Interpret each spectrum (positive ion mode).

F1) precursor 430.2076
117.0547 = 100 (C5H9O3+);
257.1183 = 42;
275.1289 = 47;
289.1446 = 46 (C17H21O4+ loss of C3H11NO5);
303.1241 = 55;
317.1398 = 66;
335.1505 = 71;
345.1344 = 56 (C19H21O6+ loss of CH11NO3);
349.1662 = 53;
363.1454 = 75 (C19H23O7+ loss of CH9NO2);
367.1767 = 44 (C19H27O7+ loss of CH5NO2);
377.1606 = 58 (C20H25O7+ loss of 2 H2O + NH3);
381.1563 = 60;
395.1714 = 93 (C20H27O8+ loss of H2O + NH3)
Interpretation: Ion C20H32NO9+, likely [M+NH4]+ of C20H28O9; structure open. RT 6.5 min.

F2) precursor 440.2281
114.0915 = 100;
327.1227 = 23 (C19H19O5+ loss of C3H15NO3);
327.1598 = 21 (C20H23O4+ loss of C2H11NO4);
341.1756 = 20 (C21H25O4+ loss of CH9NO4);
345.1335 = 27 (C19H21O6+ loss of C3H13NO2);
359.1486 = 21 (C20H23O6+ loss of C2H11NO2);
359.1865 = 28 (C21H27O5+ loss of CH7NO3);
373.1277 = 20;
377.1599 = 25 (C20H25O7+ loss of C2H9NO);
387.1811 = 32 (C22H27O6+ loss of 2 H2O + NH3);
391.1394 = 21;
405.1535 = 47;
405.1923 = 44 (C22H29O7+ loss of H2O + NH3);
423.1571 = 33
Interpretation: The ion is C22H34NO8+. RT 6.5 min.

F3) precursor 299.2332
85.0649 = 11 (C5H9O+);
88.1122 = 4;
119.0856 = 2;
128.0707 = 4;
139.0755 = 2;
161.0962 = 2;
170.1541 = 28 (C10H20NO+ loss of C6H11NO2);
179.1069 = 4;
198.1490 = 100 (C11H20NO2+ loss of C5H11NO);
203.1067 = 2;
207.1017 = 3;
215.1757 = 31 (C11H23N2O2+ loss of C5H8O);
221.1171 = 3;
249.1125 = 2
Interpretation: Ion C16H31N2O3+, likely [M+H]+ of C16H30N2O3; structure open. RT 6.5 min.

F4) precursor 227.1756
83.0857 = 4 (C6H11+ loss of C6H12N2O2);
100.1121 = 100 (C6H14N+ loss of C6H9NO2);
209.1650 = 31 (C12H21N2O+ loss of H2O);
227.1756 = 46 (C12H23N2O2+ precursor)
Interpretation: The ion is C12H23N2O2+. RT 6.5 min.

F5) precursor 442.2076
269.1176 = 37;
287.1281 = 36;
301.1439 = 41 (C18H21O4+ loss of C3H11NO5);
315.1227 = 36 (C18H19O5+ loss of C3H13NO4);
329.1385 = 58 (C19H21O5+ loss of C2H11NO4);
347.1495 = 60 (C19H23O6+ loss of C2H9NO3);
361.1650 = 54 (C20H25O6+ loss of CH7NO3);
365.1600 = 36 (C19H25O7+ loss of C2H7NO2);
375.1443 = 65 (C20H23O7+ loss of CH9NO2);
379.1757 = 46 (C20H27O7+ loss of CH5NO2);
389.1595 = 62 (C21H25O7+ loss of 2 H2O + NH3);
393.1555 = 57 (C20H25O8+ loss of CH7NO);
407.1704 = 100 (C21H27O8+ loss of H2O + NH3);
425.1829 = 54
Interpretation: The ion is C21H32NO9+. RT 6.5 min.

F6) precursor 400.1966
245.1170 = 32;
259.1326 = 36 (C16H19O3+ loss of C3H11NO5);
287.1273 = 50 (C17H19O4+ loss of C2H11NO4);
301.1428 = 31 (C18H21O4+ loss of CH9NO4);
305.1376 = 49 (C17H21O5+ loss of C2H9NO3);
319.1535 = 51 (C18H23O5+ loss of CH7NO3);
323.1485 = 28 (C17H23O6+ loss of C2H7NO2);
333.1326 = 51 (C18H21O6+ loss of CH9NO2);
337.1640 = 44 (C18H25O6+ loss of CH5NO2);
347.1479 = 48 (C19H23O6+ loss of 2 H2O + NH3);
347.1855 = 30;
351.1433 = 50 (C18H23O7+ loss of CH7NO);
365.1585 = 100 (C19H25O7+ loss of H2O + NH3);
383.1692 = 48 (C19H27O8+ loss of NH3)
Interpretation: Ion C19H30NO8+, likely [M+NH4]+ of C19H26O8; structure open. RT 6.5 min.

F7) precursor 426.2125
170.1541 = 29 (C10H20NO+);
285.1497 = 34 (C18H21O3+ loss of C3H11NO5);
297.2174 = 34;
313.1450 = 40;
327.1606 = 38;
331.1553 = 45 (C19H23O5+ loss of C2H9NO3);
345.1712 = 60 (C20H25O5+ loss of CH7NO3);
359.1507 = 37;
363.1819 = 31;
373.1660 = 56 (C21H25O6+ loss of 2 H2O + NH3);
377.1613 = 38;
391.1768 = 100 (C21H27O7+ loss of H2O + NH3);
409.1487 = 28;
409.1878 = 58
Interpretation: The ion is C21H32NO8+. RT 6.5 min.

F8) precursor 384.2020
243.1389 = 31 (C16H19O2+ loss of C3H11NO5);
271.1340 = 36 (C17H19O3+ loss of C2H11NO4);
289.1084 = 29;
289.1445 = 36 (C17H21O4+ loss of C2H9NO3);
303.1601 = 56 (C18H23O4+ loss of CH7NO3);
317.1399 = 32;
321.1342 = 30 (C17H21O6+ loss of C2H9NO);
321.1712 = 39;
331.1551 = 55 (C19H23O5+ loss of 2 H2O + NH3);
335.1506 = 32;
349.1283 = 35;
349.1658 = 100 (C19H25O6+ loss of H2O + NH3);
367.1387 = 35;
367.1768 = 66
Interpretation: Ion C19H30NO7+, likely [M+NH4]+ of C19H26O7; structure open. RT 6.5 min.

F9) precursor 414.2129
301.1437 = 49 (C18H21O4+ loss of C2H11NO4);
315.1593 = 35 (C19H23O4+ loss of CH9NO4);
319.1177 = 36 (C17H19O6+ loss of C3H13NO2);
319.1544 = 48 (C18H23O5+ loss of C2H9NO3);
329.1386 = 34 (C19H21O5+ loss of CH11NO3);
333.1700 = 53 (C19H25O5+ loss of CH7NO3);
347.1492 = 45 (C19H23O6+ loss of CH9NO2);
351.1438 = 33 (C18H23O7+ loss of C2H9NO);
351.1811 = 35 (C19H27O6+ loss of CH5NO2);
361.1647 = 65 (C20H25O6+ loss of 2 H2O + NH3);
365.1601 = 42 (C19H25O7+ loss of CH7NO);
379.1371 = 40;
379.1755 = 100 (C20H27O7+ loss of H2O + NH3);
397.1866 = 41 (C20H29O8+ loss of NH3)
Interpretation: The ion is C20H32NO8+. RT 6.5 min.

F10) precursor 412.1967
271.1331 = 30 (C17H19O3+ loss of C3H11NO5);
285.1488 = 25 (C18H21O3+ loss of C2H9NO5);
289.1437 = 26 (C17H21O4+ loss of C3H9NO4);
299.1280 = 37 (C18H19O4+ loss of C2H11NO4);
317.1386 = 50 (C18H21O5+ loss of C2H9NO3);
331.1541 = 47 (C19H23O5+ loss of CH7NO3);
345.1334 = 36 (C19H21O6+ loss of CH9NO2);
349.1649 = 44 (C19H25O6+ loss of CH5NO2);
359.1489 = 45 (C20H23O6+ loss of 2 H2O + NH3);
359.1866 = 29;
363.1443 = 42 (C19H23O7+ loss of CH7NO);
377.1594 = 100 (C20H25O7+ loss of H2O + NH3);
377.1982 = 29;
395.1701 = 67 (C20H27O8+ loss of NH3)
Interpretation: Ion C20H30NO8+, likely [M+NH4]+ of C20H26O8; structure open. RT 6.5 min.

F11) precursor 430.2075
257.1175 = 46;
275.1280 = 43;
285.1125 = 43 (C17H17O4+ loss of C3H15NO5);
289.1438 = 41 (C17H21O4+ loss of C3H11NO5);
303.1231 = 60 (C17H19O5+ loss of C3H13NO4);
317.1388 = 71 (C18H21O5+ loss of C2H11NO4);
335.1495 = 71 (C18H23O6+ loss of C2H9NO3);
345.1337 = 46 (C19H21O6+ loss of CH11NO3);
349.1651 = 58 (C19H25O6+ loss of CH7NO3);
363.1443 = 80 (C19H23O7+ loss of CH9NO2);
367.1761 = 44 (C19H27O7+ loss of CH5NO2);
377.1595 = 66 (C20H25O7+ loss of 2 H2O + NH3);
381.1554 = 66 (C19H25O8+ loss of CH7NO);
395.1706 = 100 (C20H27O8+ loss of H2O + NH3)
Interpretation: The ion is C20H32NO9+. RT 6.6 min.

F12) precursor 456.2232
114.0915 = 62;
226.1442 = 55 (C12H20NO3+);
241.1554 = 67;
329.1385 = 49 (C19H21O5+ loss of C3H13NO4);
343.1543 = 62 (C20H23O5+ loss of C2H11NO4);
356.2546 = 93;
361.1277 = 50 (C19H21O7+ loss of C3H13NO2);
361.1654 = 53 (C20H25O6+ loss of C2H9NO3);
375.1812 = 59 (C21H27O6+ loss of CH7NO3);
389.1601 = 61 (C21H25O7+ loss of CH9NO2);
403.1752 = 72 (C22H27O7+ loss of 2 H2O + NH3);
407.1714 = 50 (C21H27O8+ loss of CH7NO);
421.1444 = 48;
421.1862 = 100 (C22H29O8+ loss of H2O + NH3)
Interpretation: The ion is C22H34NO9+. RT 6.6 min.

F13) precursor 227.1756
83.0857 = 5 (C6H11+ loss of C6H12N2O2);
100.1121 = 100 (C6H14N+ loss of C6H9NO2);
150.1360 = 3;
184.1696 = 2;
185.1731 = 14;
209.1650 = 29 (C12H21N2O+ loss of H2O);
227.1755 = 47 (C12H23N2O2+ precursor)
Interpretation: The ion is C12H23N2O2+. RT 6.6 min.

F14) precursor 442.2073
100.1122 = 33;
156.1385 = 62 (C9H18NO+);
184.1334 = 93 (C10H18NO2+);
210.1491 = 100 (C12H20NO2+);
259.2014 = 31;
301.1437 = 27 (C18H21O4+ loss of C3H11NO5);
329.1385 = 34 (C19H21O5+ loss of C2H11NO4);
347.1493 = 39 (C19H23O6+ loss of C2H9NO3);
361.1651 = 30 (C20H25O6+ loss of CH7NO3);
375.1440 = 38 (C20H23O7+ loss of CH9NO2);
389.1595 = 31 (C21H25O7+ loss of 2 H2O + NH3);
393.1551 = 30 (C20H25O8+ loss of CH7NO);
407.1701 = 58 (C21H27O8+ loss of H2O + NH3);
425.1832 = 31
Interpretation: The ion is C21H32NO9+. RT 6.6 min.

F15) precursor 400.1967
245.1174 = 31;
259.1331 = 40 (C16H19O3+ loss of C3H11NO5);
273.1124 = 31 (C16H17O4+ loss of C3H13NO4);
287.1278 = 52 (C17H19O4+ loss of C2H11NO4);
305.1385 = 54 (C17H21O5+ loss of C2H9NO3);
315.1227 = 32 (C18H19O5+ loss of CH11NO3);
319.1540 = 50 (C18H23O5+ loss of CH7NO3);
333.1334 = 56 (C18H21O6+ loss of CH9NO2);
337.1650 = 40 (C18H25O6+ loss of CH5NO2);
347.1485 = 46 (C19H23O6+ loss of 2 H2O + NH3);
347.1859 = 29;
351.1440 = 53 (C18H23O7+ loss of CH7NO);
365.1593 = 100 (C19H25O7+ loss of H2O + NH3);
383.1700 = 51 (C19H27O8+ loss of NH3)
Interpretation: Ion C19H30NO8+, likely [M+NH4]+ of C19H26O8; structure open. RT 6.6 min.

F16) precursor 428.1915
287.1278 = 45 (C17H19O4+ loss of C3H11NO5);
315.1227 = 47 (C18H19O5+ loss of C2H11NO4);
315.1593 = 58 (C19H23O4+ loss of CH7NO5);
333.1332 = 67 (C18H21O6+ loss of C2H9NO3);
347.1489 = 47 (C19H23O6+ loss of CH7NO3);
347.1860 = 51;
361.1278 = 57 (C19H21O7+ loss of CH9NO2);
361.1654 = 51;
365.1596 = 59 (C19H25O7+ loss of CH5NO2);
375.1809 = 67;
379.1388 = 62 (C19H23O8+ loss of CH7NO);
393.1533 = 100 (C20H25O8+ loss of H2O + NH3);
393.1925 = 73;
411.1592 = 49
Interpretation: Ion C20H30NO9+, likely [M+NH4]+ of C20H26O9; structure open. RT 6.6 min.

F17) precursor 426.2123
84.0809 = 30;
285.1490 = 36 (C18H21O3+ loss of C3H11NO5);
313.1440 = 49 (C19H21O4+ loss of C2H11NO4);
327.1595 = 39 (C20H23O4+ loss of CH9NO4);
331.1545 = 50 (C19H23O5+ loss of C2H9NO3);
345.1703 = 56 (C20H25O5+ loss of CH7NO3);
359.1497 = 44 (C20H23O6+ loss of CH9NO2);
363.1810 = 38 (C20H27O6+ loss of CH5NO2);
373.1648 = 62 (C21H25O6+ loss of 2 H2O + NH3);
377.1605 = 43 (C20H25O7+ loss of CH7NO);
391.1366 = 31;
391.1758 = 100 (C21H27O7+ loss of H2O + NH3);
408.2329 = 34;
409.1868 = 59 (C21H29O8+ loss of NH3)
Interpretation: The ion is C21H32NO8+. RT 6.6 min.

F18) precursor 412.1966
257.1175 = 27;
271.1331 = 35 (C17H19O3+ loss of C3H11NO5);
299.1283 = 38 (C18H19O4+ loss of C2H11NO4);
317.1387 = 50 (C18H21O5+ loss of C2H9NO3);
331.1543 = 51 (C19H23O5+ loss of CH7NO3);
335.1491 = 27 (C18H23O6+ loss of C2H7NO2);
345.1334 = 40 (C19H21O6+ loss of CH9NO2);
349.1650 = 42 (C19H25O6+ loss of CH5NO2);
359.1489 = 41 (C20H23O6+ loss of 2 H2O + NH3);
359.1865 = 30;
363.1444 = 44 (C19H23O7+ loss of CH7NO);
377.1595 = 100 (C20H25O7+ loss of H2O + NH3);
377.1981 = 31;
395.1702 = 57 (C20H27O8+ loss of NH3)
Interpretation: Ion C20H30NO8+, likely [M+NH4]+ of C20H26O8; structure open. RT 6.6 min.

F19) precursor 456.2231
283.1330 = 47;
301.1436 = 47;
315.1595 = 48 (C19H23O4+ loss of C3H11NO5);
329.1386 = 47 (C19H21O5+ loss of C3H13NO4);
343.1545 = 69 (C20H23O5+ loss of C2H11NO4);
361.1277 = 51 (C19H21O7+ loss of C3H13NO2);
361.1653 = 63 (C20H25O6+ loss of C2H9NO3);
371.1491 = 49 (C21H23O6+ loss of CH11NO3);
375.1809 = 67 (C21H27O6+ loss of CH7NO3);
389.1601 = 70 (C21H25O7+ loss of CH9NO2);
403.1741 = 75 (C22H27O7+ loss of 2 H2O + NH3);
407.1707 = 71 (C21H27O8+ loss of CH7NO);
421.1441 = 46;
421.1859 = 100 (C22H29O8+ loss of H2O + NH3)
Interpretation: Ion C22H34NO9+, likely [M+NH4]+ of C22H30O9; structure open. RT 6.7 min.

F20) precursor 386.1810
98.0965 = 57;
245.1174 = 55 (C15H17O3+ loss of C3H11NO5);
257.1575 = 61;
273.1125 = 49 (C16H17O4+ loss of C2H11NO4);
291.1228 = 82 (C16H19O5+ loss of C2H9NO3);
305.1385 = 56 (C17H21O5+ loss of CH7NO3);
319.1178 = 66 (C17H19O6+ loss of CH9NO2);
319.1544 = 48;
323.1491 = 58 (C17H23O6+ loss of CH5NO2);
333.1697 = 63;
337.1281 = 85 (C17H21O7+ loss of CH7NO);
351.1438 = 100 (C18H23O7+ loss of H2O + NH3);
351.1810 = 75;
369.1540 = 59 (C18H25O8+ loss of NH3)
Interpretation: The ion is C18H28NO8+. RT 6.7 min.

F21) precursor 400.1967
245.1174 = 34;
259.1331 = 41 (C16H19O3+ loss of C3H11NO5);
273.1124 = 34 (C16H17O4+ loss of C3H13NO4);
287.1279 = 55 (C17H19O4+ loss of C2H11NO4);
305.1386 = 61 (C17H21O5+ loss of C2H9NO3);
315.1227 = 31 (C18H19O5+ loss of CH11NO3);
319.1542 = 50 (C18H23O5+ loss of CH7NO3);
333.1333 = 63 (C18H21O6+ loss of CH9NO2);
337.1648 = 41 (C18H25O6+ loss of CH5NO2);
347.1489 = 52 (C19H23O6+ loss of 2 H2O + NH3);
347.1862 = 35;
351.1441 = 58 (C18H23O7+ loss of CH7NO);
365.1594 = 100 (C19H25O7+ loss of H2O + NH3);
383.1701 = 49 (C19H27O8+ loss of NH3)
Interpretation: Ion C19H30NO8+, likely [M+NH4]+ of C19H26O8; structure open. RT 6.7 min.

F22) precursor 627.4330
100.1121 = 20 (C6H14N+);
111.0440 = 7 (C6H7O2+);
128.0706 = 11 (C6H10NO2+);
182.1540 = 23 (C11H20NO+);
209.1649 = 12 (C12H21N2O+);
210.1489 = 100 (C12H20NO2+);
228.1596 = 13 (C12H22NO3+);
242.1752 = 19 (C13H24NO3+);
259.2018 = 12 (C13H27N2O3+);
337.2122 = 17 (C18H29N2O4+);
369.2385 = 20 (C19H33N2O5+);
468.3434 = 7 (C25H46N3O5+ loss of C7H13NO3);
595.4067 = 11 (C31H55N4O7+ loss of CH4O);
627.4329 = 40 (C32H59N4O8+ precursor)
Interpretation: Ion C32H59N4O8+, likely [M+H]+ of C32H58N4O8; structure open. RT 6.7 min.

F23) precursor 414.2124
89.0598 = 35 (C4H9O2+);
99.0441 = 52 (C5H7O2+);
273.1495 = 34 (C17H21O3+ loss of C3H11NO5);
287.1290 = 35 (C17H19O4+ loss of C3H13NO4);
301.1447 = 54 (C18H21O4+ loss of C2H11NO4);
319.1185 = 37 (C17H19O6+ loss of C3H13NO2);
319.1554 = 49 (C18H23O5+ loss of C2H9NO3);
329.1396 = 40 (C19H21O5+ loss of CH11NO3);
333.1710 = 50 (C19H25O5+ loss of CH7NO3);
347.1501 = 56 (C19H23O6+ loss of CH9NO2);
361.1656 = 60 (C20H25O6+ loss of 2 H2O + NH3);
365.1613 = 51;
379.1765 = 100 (C20H27O7+ loss of H2O + NH3);
397.1874 = 37 (C20H29O8+ loss of NH3)
Interpretation: Ion C20H32NO8+, likely [M+NH4]+ of C20H28O8; structure open. RT 6.7 min.

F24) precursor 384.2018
243.1390 = 29 (C16H19O2+ loss of C3H11NO5);
271.1339 = 36 (C17H19O3+ loss of C2H11NO4);
289.1084 = 27;
289.1444 = 48 (C17H21O4+ loss of C2H9NO3);
303.1601 = 49 (C18H23O4+ loss of CH7NO3);
307.1551 = 29 (C17H23O5+ loss of C2H7NO2);
317.1398 = 40;
321.1710 = 38 (C18H25O5+ loss of CH5NO2);
331.1550 = 49 (C19H23O5+ loss of 2 H2O + NH3);
335.1505 = 34;
349.1281 = 30;
349.1658 = 100 (C19H25O6+ loss of H2O + NH3);
367.1387 = 31;
367.1766 = 60 (C19H27O7+ loss of NH3)
Interpretation: Ion C19H30NO7+, likely [M+NH4]+ of C19H26O7; structure open. RT 6.7 min.

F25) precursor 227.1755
83.0856 = 4 (C6H11+ loss of C6H12N2O2);
100.1121 = 100 (C6H14N+ loss of C6H9NO2);
109.1012 = 5 (C8H13+ loss of C4H10N2O2);
209.1650 = 30 (C12H21N2O+ loss of H2O);
227.1755 = 47 (C12H23N2O2+ precursor)
Interpretation: The ion is C12H23N2O2+. RT 6.8 min.

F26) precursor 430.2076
257.1172 = 50;
275.1278 = 50;
303.1229 = 67 (C17H19O5+ loss of C3H13NO4);
317.1383 = 72 (C18H21O5+ loss of C2H11NO4);
321.1337 = 49 (C17H21O6+ loss of C3H11NO3);
335.1492 = 80 (C18H23O6+ loss of C2H9NO3);
345.1335 = 57 (C19H21O6+ loss of CH11NO3);
349.1649 = 56 (C19H25O6+ loss of CH7NO3);
353.1594 = 49 (C18H25O7+ loss of C2H7NO2);
363.1439 = 100 (C19H23O7+ loss of CH9NO2);
367.1758 = 49 (C19H27O7+ loss of CH5NO2);
377.1588 = 67 (C20H25O7+ loss of 2 H2O + NH3);
381.1552 = 74 (C19H25O8+ loss of CH7NO);
395.1700 = 100 (C20H27O8+ loss of H2O + NH3)
Interpretation: Ion C20H32NO9+, likely [M+NH4]+ of C20H28O9; structure open. RT 6.8 min.

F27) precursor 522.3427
81.0337 = 2;
81.0701 = 2;
82.0653 = 1;
91.0543 = 1;
93.0699 = 4 (C7H9+);
95.0855 = 2;
109.0649 = 2 (C7H9O+);
110.0965 = 60 (C7H12N+);
150.1279 = 2;
416.3161 = 8 (C26H42NO3+ loss of C3H6O4);
434.3268 = 16 (C26H44NO4+ loss of C3H4O3);
486.3219 = 5 (C29H44NO5+ loss of 2 H2O);
504.3324 = 19 (C29H46NO6+ loss of H2O);
522.3430 = 100 (C29H48NO7+ precursor)
Interpretation: The ion is C29H48NO7+. RT 6.8 min.

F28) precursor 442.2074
269.1175 = 40;
287.1279 = 44;
301.1439 = 46 (C18H21O4+ loss of C3H11NO5);
315.1228 = 51 (C18H19O5+ loss of C3H13NO4);
329.1385 = 59 (C19H21O5+ loss of C2H11NO4);
347.1491 = 70 (C19H23O6+ loss of C2H9NO3);
361.1649 = 48 (C20H25O6+ loss of CH7NO3);
365.1602 = 42 (C19H25O7+ loss of C2H7NO2);
375.1439 = 70 (C20H23O7+ loss of CH9NO2);
379.1755 = 48 (C20H27O7+ loss of CH5NO2);
389.1588 = 54 (C21H25O7+ loss of 2 H2O + NH3);
393.1551 = 64 (C20H25O8+ loss of CH7NO);
407.1702 = 100 (C21H27O8+ loss of H2O + NH3);
425.1812 = 50 (C21H29O9+ loss of NH3)
Interpretation: Ion C21H32NO9+, likely [M+NH4]+ of C21H28O9; structure open. RT 6.8 min.

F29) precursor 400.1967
245.1174 = 44;
259.1331 = 48 (C16H19O3+ loss of C3H11NO5);
273.1123 = 36 (C16H17O4+ loss of C3H13NO4);
287.1279 = 60 (C17H19O4+ loss of C2H11NO4);
305.1386 = 78 (C17H21O5+ loss of C2H9NO3);
319.1541 = 57 (C18H23O5+ loss of CH7NO3);
333.1334 = 66 (C18H21O6+ loss of CH9NO2);
337.1649 = 50 (C18H25O6+ loss of CH5NO2);
347.1487 = 49 (C19H23O6+ loss of 2 H2O + NH3);
347.1860 = 40;
351.1441 = 72 (C18H23O7+ loss of CH7NO);
365.1593 = 100 (C19H25O7+ loss of H2O + NH3);
365.1974 = 36;
383.1702 = 49 (C19H27O8+ loss of NH3)
Interpretation: Ion C19H30NO8+, likely [M+NH4]+ of C19H26O8; structure open. RT 6.8 min.

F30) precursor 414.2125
99.0441 = 43 (C5H7O2+);
241.1228 = 34;
273.1488 = 43 (C17H21O3+ loss of C3H11NO5);
287.1280 = 38 (C17H19O4+ loss of C3H13NO4);
301.1438 = 63 (C18H21O4+ loss of C2H11NO4);
315.1595 = 40 (C19H23O4+ loss of CH9NO4);
319.1544 = 61 (C18H23O5+ loss of C2H9NO3);
333.1700 = 60 (C19H25O5+ loss of CH7NO3);
347.1494 = 61 (C19H23O6+ loss of CH9NO2);
351.1813 = 35 (C19H27O6+ loss of CH5NO2);
361.1648 = 62 (C20H25O6+ loss of 2 H2O + NH3);
365.1603 = 52 (C19H25O7+ loss of CH7NO);
379.1757 = 100 (C20H27O7+ loss of H2O + NH3);
397.1863 = 54 (C20H29O8+ loss of NH3)
Interpretation: Ion C20H32NO8+, likely [M+NH4]+ of C20H28O8; structure open. RT 6.8 min.

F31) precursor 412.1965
257.1173 = 26;
271.1330 = 31 (C17H19O3+ loss of C3H11NO5);
299.1280 = 39 (C18H19O4+ loss of C2H11NO4);
303.1592 = 29 (C18H23O4+ loss of C2H7NO4);
317.1384 = 53 (C18H21O5+ loss of C2H9NO3);
331.1541 = 48 (C19H23O5+ loss of CH7NO3);
345.1332 = 39 (C19H21O6+ loss of CH9NO2);
349.1647 = 44 (C19H25O6+ loss of CH5NO2);
359.1486 = 39 (C20H23O6+ loss of 2 H2O + NH3);
359.1862 = 33;
363.1439 = 54 (C19H23O7+ loss of CH7NO);
377.1591 = 100 (C20H25O7+ loss of H2O + NH3);
377.1979 = 37;
395.1700 = 61 (C20H27O8+ loss of NH3)
Interpretation: Ion C20H30NO8+, likely [M+NH4]+ of C20H26O8; structure open. RT 6.8 min.

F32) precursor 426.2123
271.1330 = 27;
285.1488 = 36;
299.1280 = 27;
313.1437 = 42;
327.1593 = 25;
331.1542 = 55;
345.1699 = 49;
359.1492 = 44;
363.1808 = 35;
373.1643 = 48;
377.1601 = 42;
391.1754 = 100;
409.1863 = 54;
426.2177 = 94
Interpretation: Unknown. RT 6.8 min.

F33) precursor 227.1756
83.0856 = 4 (C6H11+ loss of C6H12N2O2);
100.1121 = 100 (C6H14N+ loss of C6H9NO2);
109.1012 = 4;
149.0962 = 3;
209.1650 = 30 (C12H21N2O+ loss of H2O);
227.1755 = 47 (C12H23N2O2+ precursor)
Interpretation: The ion is C12H23N2O2+. RT 6.9 min.

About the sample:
Source given for the study: environmental samples
MS platform: Q Exactive
Study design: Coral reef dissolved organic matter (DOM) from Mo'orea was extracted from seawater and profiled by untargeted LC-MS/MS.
Setting: coral reef, Mo'orea
Method: Q Exactive LC-MS/MS, PPL extract
Material: seawater DOM (PPL extract)
Project: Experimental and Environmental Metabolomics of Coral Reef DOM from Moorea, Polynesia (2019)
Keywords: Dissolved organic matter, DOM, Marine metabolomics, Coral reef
